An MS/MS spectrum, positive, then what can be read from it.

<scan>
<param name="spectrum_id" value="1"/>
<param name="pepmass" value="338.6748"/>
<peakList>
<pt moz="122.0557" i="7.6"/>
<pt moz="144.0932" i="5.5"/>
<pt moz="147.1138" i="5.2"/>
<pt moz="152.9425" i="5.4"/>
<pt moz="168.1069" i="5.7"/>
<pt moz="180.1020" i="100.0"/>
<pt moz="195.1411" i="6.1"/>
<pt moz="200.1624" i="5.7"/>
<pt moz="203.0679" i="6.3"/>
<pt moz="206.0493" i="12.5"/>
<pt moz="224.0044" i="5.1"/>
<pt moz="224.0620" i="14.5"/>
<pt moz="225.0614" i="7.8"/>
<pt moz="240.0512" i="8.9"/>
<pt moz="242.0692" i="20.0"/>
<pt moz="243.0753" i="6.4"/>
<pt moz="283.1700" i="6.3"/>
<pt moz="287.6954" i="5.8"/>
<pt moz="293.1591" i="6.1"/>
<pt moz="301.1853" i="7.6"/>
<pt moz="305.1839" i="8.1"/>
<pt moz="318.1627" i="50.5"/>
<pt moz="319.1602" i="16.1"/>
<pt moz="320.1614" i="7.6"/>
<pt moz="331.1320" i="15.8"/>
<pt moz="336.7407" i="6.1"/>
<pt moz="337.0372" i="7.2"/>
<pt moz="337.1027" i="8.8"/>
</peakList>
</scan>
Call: Unknown. It comes off at 5.6 min.

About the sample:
Organism or sample type: Mus musculus
MS platform: maXis
Preparation in this study: Tissue and biofluid extracts analysed by LC-MS/MS on a Bruker maXis qTOF; dilution series and pooled mixes included as quality controls.
Sample metadata: treatment: poly I:C, Streptococcus; material: cecum
Study: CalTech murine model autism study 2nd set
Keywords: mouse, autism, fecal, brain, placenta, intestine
